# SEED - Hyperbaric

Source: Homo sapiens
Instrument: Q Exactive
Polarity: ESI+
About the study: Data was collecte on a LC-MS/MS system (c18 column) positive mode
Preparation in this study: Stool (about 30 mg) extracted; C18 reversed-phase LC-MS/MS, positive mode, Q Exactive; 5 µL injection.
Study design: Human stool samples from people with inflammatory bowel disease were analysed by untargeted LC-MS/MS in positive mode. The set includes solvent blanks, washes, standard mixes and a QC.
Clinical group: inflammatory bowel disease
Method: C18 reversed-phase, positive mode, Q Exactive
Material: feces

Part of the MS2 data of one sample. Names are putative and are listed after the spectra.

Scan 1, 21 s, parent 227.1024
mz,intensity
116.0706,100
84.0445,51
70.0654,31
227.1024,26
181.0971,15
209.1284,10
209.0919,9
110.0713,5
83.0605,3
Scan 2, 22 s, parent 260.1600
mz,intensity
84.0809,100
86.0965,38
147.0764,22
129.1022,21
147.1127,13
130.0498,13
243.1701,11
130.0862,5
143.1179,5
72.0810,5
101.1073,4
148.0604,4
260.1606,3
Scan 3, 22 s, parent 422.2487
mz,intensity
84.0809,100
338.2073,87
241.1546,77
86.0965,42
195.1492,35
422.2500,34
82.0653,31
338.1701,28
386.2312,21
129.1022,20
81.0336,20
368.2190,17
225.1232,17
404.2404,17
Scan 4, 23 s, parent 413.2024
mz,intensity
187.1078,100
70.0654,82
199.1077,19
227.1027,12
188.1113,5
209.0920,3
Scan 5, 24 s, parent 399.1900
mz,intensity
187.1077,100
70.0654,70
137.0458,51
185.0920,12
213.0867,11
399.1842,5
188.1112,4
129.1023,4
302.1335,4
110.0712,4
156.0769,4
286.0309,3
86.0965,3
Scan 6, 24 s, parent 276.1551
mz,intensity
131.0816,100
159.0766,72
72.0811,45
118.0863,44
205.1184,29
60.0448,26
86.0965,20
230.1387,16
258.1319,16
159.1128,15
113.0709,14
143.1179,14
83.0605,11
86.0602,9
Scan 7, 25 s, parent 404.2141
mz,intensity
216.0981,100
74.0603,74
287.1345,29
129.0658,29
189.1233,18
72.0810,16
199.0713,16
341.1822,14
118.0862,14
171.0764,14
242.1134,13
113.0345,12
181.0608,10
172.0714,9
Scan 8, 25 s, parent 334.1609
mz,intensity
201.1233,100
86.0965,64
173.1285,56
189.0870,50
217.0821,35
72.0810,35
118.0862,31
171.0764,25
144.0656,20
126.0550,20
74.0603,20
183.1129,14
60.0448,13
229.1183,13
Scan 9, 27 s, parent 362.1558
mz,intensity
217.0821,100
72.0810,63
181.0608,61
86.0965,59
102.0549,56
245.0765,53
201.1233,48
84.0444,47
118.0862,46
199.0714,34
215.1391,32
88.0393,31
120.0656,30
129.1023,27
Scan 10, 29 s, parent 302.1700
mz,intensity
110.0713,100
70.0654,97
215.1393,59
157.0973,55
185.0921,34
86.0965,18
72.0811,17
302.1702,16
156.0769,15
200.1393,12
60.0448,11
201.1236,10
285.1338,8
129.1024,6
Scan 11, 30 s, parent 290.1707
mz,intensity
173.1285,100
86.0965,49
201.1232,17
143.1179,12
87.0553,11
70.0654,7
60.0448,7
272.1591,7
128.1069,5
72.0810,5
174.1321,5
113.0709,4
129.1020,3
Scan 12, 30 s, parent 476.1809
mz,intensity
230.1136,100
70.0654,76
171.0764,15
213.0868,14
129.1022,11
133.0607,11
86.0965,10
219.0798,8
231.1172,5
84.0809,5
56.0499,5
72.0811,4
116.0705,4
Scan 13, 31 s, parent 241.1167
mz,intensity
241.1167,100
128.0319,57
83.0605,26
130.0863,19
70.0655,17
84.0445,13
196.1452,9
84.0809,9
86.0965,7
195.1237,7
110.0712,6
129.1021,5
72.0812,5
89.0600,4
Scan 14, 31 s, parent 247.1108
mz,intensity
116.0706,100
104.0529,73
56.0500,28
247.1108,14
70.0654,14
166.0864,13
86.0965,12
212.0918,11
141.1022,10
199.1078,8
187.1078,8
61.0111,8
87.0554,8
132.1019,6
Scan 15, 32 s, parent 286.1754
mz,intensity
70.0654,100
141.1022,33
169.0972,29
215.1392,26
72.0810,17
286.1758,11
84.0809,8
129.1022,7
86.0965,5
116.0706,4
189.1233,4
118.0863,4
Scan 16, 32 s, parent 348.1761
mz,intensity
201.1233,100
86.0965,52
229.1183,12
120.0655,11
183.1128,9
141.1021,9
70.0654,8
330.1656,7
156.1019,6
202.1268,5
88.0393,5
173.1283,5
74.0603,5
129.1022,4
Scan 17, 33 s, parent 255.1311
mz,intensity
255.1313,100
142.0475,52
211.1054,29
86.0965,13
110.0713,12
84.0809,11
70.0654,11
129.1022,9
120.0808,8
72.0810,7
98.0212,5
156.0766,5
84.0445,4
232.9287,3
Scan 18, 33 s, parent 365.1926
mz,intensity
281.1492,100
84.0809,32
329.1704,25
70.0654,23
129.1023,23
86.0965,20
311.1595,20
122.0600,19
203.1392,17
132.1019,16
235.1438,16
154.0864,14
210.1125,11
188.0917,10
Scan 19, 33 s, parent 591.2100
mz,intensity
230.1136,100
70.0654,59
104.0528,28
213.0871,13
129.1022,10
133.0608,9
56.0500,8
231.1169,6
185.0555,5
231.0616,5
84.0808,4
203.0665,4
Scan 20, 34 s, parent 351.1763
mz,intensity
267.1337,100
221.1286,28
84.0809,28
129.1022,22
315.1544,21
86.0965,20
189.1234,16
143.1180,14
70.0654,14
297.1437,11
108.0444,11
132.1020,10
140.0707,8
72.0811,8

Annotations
1 (227.1024): [M+H]+ of PyroGlu-Pro (C10H14N2O4); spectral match. N1C(=O)CCC1C(=O)N1CCCC1C(=O)O.
Peaks: 227.1024 = C10H15N2O4+ (precursor); 209.0919 = C10H13N2O3+ (H2O lost); 181.0971 = C9H13N2O2+ (CH2O2 lost); 116.0706 = C5H10NO2+; 84.0445 = C4H6NO+ from *C1CCC(=O)N1; 70.0654 = C4H8N+ pyrrolinium (proline/pyrrolidine immonium)
2 (260.1600): Level 3: related to the [M+H]+ ion of Lysylvaline, CC(C)C(NC(=O)C(N)CCCCN)C(=O)O, with +O -H2 (+13.9793 Da). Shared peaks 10, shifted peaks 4. That gives C11H21N3O4 ([M+H]+). Reads as CH2 oxidized to a carbonyl. Treat the relationship as a lead only.
Peaks: 260.1606 = C11H22N3O4+ (precursor); 148.0604 = C5H10NO4+; 147.1127 = C6H15N2O2+; 143.1179 = C7H15N2O+; 130.0862 = C6H12NO2+; 130.0498 = C5H8NO3+; 129.1022 = C6H13N2O+; 101.1073 = C5H13N2+; 86.0965 = C5H12N+; 84.0809 = C5H10N+; 72.0810 = C4H10N+
3 (422.2487): Likely formula C18H35N3O8 ([M+H]+, ion C18H36N3O8+). Likely class: Carboxylic acids and derivatives. Estimated probability 0.93.
Peaks: 422.2500 = C18H36N3O8+ (precursor); 404.2404 = C18H34N3O7+ (H2O lost); 368.2190 = C18H30N3O5+ (3 H2O lost); 338.2073 = C17H28N3O4+ (CH8O4 lost); 338.1701 = C16H24N3O5+ (C2H12O3 lost); 241.1546 = C12H21N2O3+; 225.1232 = C11H17N2O3+; 195.1492 = C11H19N2O+; 129.1022 = C6H13N2O+; 86.0965 = C5H12N+; 84.0809 = C5H10N+; 82.0653 = C5H8N+; 81.0336 = C5H5O+
4 (413.2024): Likely formula C18H28N4O7 ([M+H]+, ion C18H29N4O7+). Likely class: Polypeptides.
Peaks: 227.1027 = C10H15N2O4+; 199.1077 = C9H15N2O3+; 187.1078 = C8H15N2O3+; 70.0654 = C4H8N+
Ranked candidates for C18H28N4O7 [M+H]+: 0.20 CC(NC(=O)C1CCCN1C(=O)C(CCC(=O)O)NC(=O)C1CCCN1)C(=O)O (in silico); 0.80 something else
5 (399.1900): Likely formula C17H26N4O7 ([M+H]+, ion C17H27N4O7+).
Peaks: 399.1842 = C17H27N4O7+ (precursor); 302.1335 = C12H20N3O6+ (C5H7NO lost); 213.0867 = C9H13N2O4+; 187.1077 = C8H15N2O3+; 185.0920 = C8H13N2O3+; 137.0458 = C5H5N4O+; 129.1023 = C6H13N2O+; 70.0654 = C4H8N+
Ranked candidates for C17H26N4O7 [M+H]+: 0.18 CC(NC(=O)C1CCCN1C(=O)C(CC(=O)O)NC(=O)C1CCCN1)C(=O)O (in silico); 0.82 something else
6 (276.1551): Likely formula C11H21N3O5 ([M+H]+, ion C11H22N3O5+). Likely class: Carboxylic acids and derivatives. Estimated probability 0.98.
Peaks: 205.1184 = C8H17N2O4+ (C3H5NO lost); 159.1128 = C7H15N2O2+; 159.0766 = C6H11N2O3+; 143.1179 = C7H15N2O+; 131.0816 = C5H11N2O2+; 118.0863 = C5H12NO2+; 113.0709 = C5H9N2O+; 86.0965 = C5H12N+; 86.0602 = C4H8NO+; 83.0605 = C4H7N2+; 72.0811 = C4H10N+; 60.0448 = C2H6NO+
Ranked candidates for C11H21N3O5 [M+H]+: 0.41 Ser-Ala-Val, CC(NC(=O)C(N)CO)C(=O)NC(C(=O)O)C(C)C; 0.03 Ala-Ser-Val, CC(N)C(=O)NC(CO)C(=O)NC(C(=O)O)C(C)C; 0.56 something else
7 (404.2141): Likely formula C16H29N5O7 ([M+H]+, ion C16H30N5O7+).
Peaks: 341.1822 = C15H25N4O5+ (CH5NO2 lost); 287.1345 = C11H19N4O5+; 242.1134 = C10H16N3O4+; 216.0981 = C8H14N3O4+; 199.0713 = C8H11N2O4+; 189.1233 = C8H17N2O3+; 181.0608 = C8H9N2O3+; 172.0714 = C6H10N3O3+; 171.0764 = C7H11N2O3+; 129.0658 = C5H9N2O2+; 118.0862 = C5H12NO2+; 113.0345 = C4H5N2O2+; 74.0603 = C3H8NO+; 72.0810 = C4H10N+
Ranked candidates for C16H29N5O7 [M+H]+: 0.20 CC(NC(=O)C(CC(N)=O)NC(=O)C(N)C(C)O)C(=O)NC(C(=O)O)C(C)C (in silico); 0.80 something else
8 (334.1609): Likely formula C13H23N3O7 ([M+H]+, ion C13H24N3O7+). Estimated probability 0.99.
Peaks: 229.1183 = C10H17N2O4+; 217.0821 = C8H13N2O5+; 201.1233 = C9H17N2O3+; 189.0870 = C7H13N2O4+; 183.1129 = C9H15N2O2+; 173.1285 = C8H17N2O2+; 171.0764 = C7H11N2O3+; 144.0656 = C6H10NO3+; 126.0550 = C6H8NO2+; 118.0862 = C5H12NO2+; 86.0965 = C5H12N+; 74.0603 = C3H8NO+; 72.0810 = C4H10N+; 60.0448 = C2H6NO+
9 (362.1558): Likely formula C14H23N3O8 ([M+H]+, ion C14H24N3O8+).
Peaks: 245.0765 = C9H13N2O6+; 217.0821 = C8H13N2O5+; 215.1391 = C10H19N2O3+; 201.1233 = C9H17N2O3+; 199.0714 = C8H11N2O4+; 181.0608 = C8H9N2O3+; 129.1023 = C6H13N2O+; 120.0656 = C4H10NO3+; 118.0862 = C5H12NO2+; 102.0549 = C4H8NO2+; 88.0393 = C3H6NO2+; 86.0965 = C5H12N+; 84.0444 = C4H6NO+; 72.0810 = C4H10N+
10 (302.1700): Likely formula C13H23N3O5 ([M+H]+, ion C13H24N3O5+). Likely class: Carboxylic acids and derivatives. Estimated probability 0.97.
Peaks: 302.1702 = C13H24N3O5+ (precursor); 215.1393 = C10H19N2O3+ (C3H5NO2 lost); 201.1236 = C9H17N2O3+; 200.1393 = C9H18N3O2+; 185.0921 = C8H13N2O3+; 157.0973 = C7H13N2O2+; 156.0769 = C6H10N3O2+; 129.1024 = C6H13N2O+; 110.0713 = C5H8N3+; 86.0965 = C5H12N+; 72.0811 = C4H10N+; 70.0654 = C4H8N+; 60.0448 = C2H6NO+
11 (290.1707): Likely formula C12H23N3O5 ([M+H]+, ion C12H24N3O5+). Likely class: Carboxylic acids and derivatives. Estimated probability 0.96.
Peaks: 201.1232 = C9H17N2O3+ (C3H7NO2 lost); 173.1285 = C8H17N2O2+; 143.1179 = C7H15N2O+; 128.1069 = C7H14NO+; 87.0553 = C3H7N2O+; 86.0965 = C5H12N+; 72.0810 = C4H10N+; 70.0654 = C4H8N+; 60.0448 = C2H6NO+
Ranked candidates for C12H23N3O5 [M+H]+: 0.08 Leu-Ser-Ala, CC(C)CC(N)C(=O)NC(CO)C(=O)NC(C)C(=O)O; 0.07 Ser-Leu-Ala, CC(C)CC(NC(=O)C(N)CO)C(=O)NC(C)C(=O)O; 0.06 Gly-Leu-Thr, CC(C)CC(NC(=O)CN)C(=O)NC(C(=O)O)C(C)O; 0.79 something else
12 (476.1809): Ion formula C18H30N5O8S+; adduct and structure open. Likely class: Carboxylic acids and derivatives.
Peaks: 230.1136 = C9H16N3O4+; 213.0868 = C9H13N2O4+; 171.0764 = C7H11N2O3+; 133.0607 = C4H9N2O3+; 129.1022 = C6H13N2O+; 86.0965 = C5H12N+; 84.0809 = C5H10N+; 72.0811 = C4H10N+; 70.0654 = C4H8N+; 56.0499 = C3H6N+
13 (241.1167): Likely formula C9H18N2O4 ([M+Na]+, ion C9H18N2NaO4+). Likely class: Carboxylic acids and derivatives.
Peaks: 241.1167 = C9H18N2NaO4+ (precursor); 130.0863 = C6H12NO2+; 129.1021 = C6H13N2O+; 128.0319 = C3H7NNaO3+; 89.0600 = C4H9O2+; 86.0965 = C5H12N+; 84.0809 = C5H10N+; 84.0445 = C4H6NO+; 83.0605 = C4H7N2+; 72.0812 = C4H10N+; 70.0655 = C4H8N+
14 (247.1108): Ion formula C10H19N2O3S+; adduct and structure open. Likely class: Carboxylic acids and derivatives. May be an in-source fragment.
Peaks: 247.1108 = C10H19N2O3S+ (precursor); 199.1078 = C9H15N2O3+ (CH4S lost); 187.1078 = C8H15N2O3+ (C2H4S lost); 166.0864 = C9H12NO2+ (CH7NOS lost); 141.1022 = C7H13N2O+; 132.1019 = C6H14NO2+; 116.0706 = C5H10NO2+; 104.0529 = C4H10NS+; 87.0554 = C3H7N2O+; 86.0965 = C5H12N+; 70.0654 = C4H8N+; 61.0111 = C2H5S+; 56.0500 = C3H6N+
15 (286.1754): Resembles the [M+H]+ spectrum of alanylprolyllysine (CC(N)C(=O)N1CCCC1C(=O)NC(CCCCN)C(=O)O, m/z 315.2027); the precursor differs by -CH3N. (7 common, 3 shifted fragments) Formula C13H23N3O4, [M+H]+. The link is tentative.
Peaks: 286.1758 = C13H24N3O4+ (precursor); 215.1392 = C10H19N2O3+ (C3H5NO lost); 169.0972 = C8H13N2O2+; 141.1022 = C7H13N2O+; 129.1022 = C6H13N2O+; 118.0863 = C5H12NO2+; 116.0706 = C5H10NO2+; 84.0809 = C5H10N+; 72.0810 = C4H10N+; 70.0654 = C4H8N+
16 (348.1761): Likely formula C14H25N3O7 ([M+H]+, ion C14H26N3O7+). Likely class: Polypeptides. Estimated probability 0.99.
Peaks: 330.1656 = C14H24N3O6+ (H2O lost); 229.1183 = C10H17N2O4+; 201.1233 = C9H17N2O3+; 183.1128 = C9H15N2O2+; 173.1283 = C8H17N2O2+; 156.1019 = C8H14NO2+; 141.1021 = C7H13N2O+; 120.0655 = C4H10NO3+; 88.0393 = C3H6NO2+; 86.0965 = C5H12N+; 74.0603 = C3H8NO+; 70.0654 = C4H8N+
Ranked candidates for C14H25N3O7 [M+H]+: 0.13 Asp-Leu-Thr, CC(C)CC(NC(=O)C(N)CC(=O)O)C(=O)NC(C(=O)O)C(C)O; 0.07 Asp-Ile-Thr, CCC(C)C(NC(=O)C(N)CC(=O)O)C(=O)NC(C(=O)O)C(C)O; 0.80 something else
17 (255.1311): Likely formula C10H20N2O4 ([M+Na]+, ion C10H20N2NaO4+). Likely class: Carboxylic acids and derivatives.
Peaks: 255.1313 = C10H20N2NaO4+ (precursor); 211.1054 = C8H16N2NaO3+ (C2H4O lost); 142.0475 = C4H9NNaO3+; 129.1022 = C6H13N2O+; 120.0808 = C8H10N+; 98.0212 = C2H5NNaO2+; 86.0965 = C5H12N+; 84.0809 = C5H10N+; 84.0445 = C4H6NO+; 72.0810 = C4H10N+; 70.0654 = C4H8N+
Ranked candidates for C10H20N2O4 [M+Na]+: 0.20 Thr-Ile, CCC(C)C(NC(=O)C(N)C(C)O)C(=O)O; 0.10 Threonylleucine, CC(C)CC(NC(=O)C(N)C(C)O)C(=O)O; 0.04 Ile-Thr, CCC(C)C(N)C(=O)NC(C(=O)O)C(C)O; 0.66 something else
18 (365.1926): Likely formula C15H28N2O8 ([M+H]+, ion C15H29N2O8+). Likely class: Carboxylic acids and derivatives. Estimated probability 0.94.
Peaks: 329.1704 = C15H25N2O6+ (2 H2O lost); 311.1595 = C15H23N2O5+ (3 H2O lost); 281.1492 = C14H21N2O4+ (CH8O4 lost); 235.1438 = C13H19N2O2+; 203.1392 = C9H19N2O3+; 188.0917 = C8H14NO4+; 154.0864 = C8H12NO2+; 132.1019 = C6H14NO2+; 129.1023 = C6H13N2O+; 122.0600 = C7H8NO+; 86.0965 = C5H12N+; 84.0809 = C5H10N+; 70.0654 = C4H8N+
19 (591.2100): Ion formula C22H35N6O11S+; adduct and structure open. Likely class: Polypeptides. Estimated probability 0.99.
Peaks: 230.1136 = C9H16N3O4+; 213.0871 = C9H13N2O4+; 185.0555 = C7H9N2O4+; 133.0608 = C4H9N2O3+; 129.1022 = C6H13N2O+; 104.0528 = C4H10NS+; 84.0808 = C5H10N+; 70.0654 = C4H8N+; 56.0500 = C3H6N+
20 (351.1763): Likely formula C14H26N2O8 ([M+H]+, ion C14H27N2O8+). Likely class: Carboxylic acids and derivatives.
Peaks: 315.1544 = C14H23N2O6+ (2 H2O lost); 297.1437 = C14H21N2O5+ (3 H2O lost); 267.1337 = C13H19N2O4+ (CH8O4 lost); 221.1286 = C12H17N2O2+; 189.1234 = C8H17N2O3+; 143.1180 = C7H15N2O+; 140.0707 = C7H10NO2+; 132.1020 = C6H14NO2+; 129.1022 = C6H13N2O+; 108.0444 = C6H6NO+; 86.0965 = C5H12N+; 84.0809 = C5H10N+; 72.0811 = C4H10N+; 70.0654 = C4H8N+
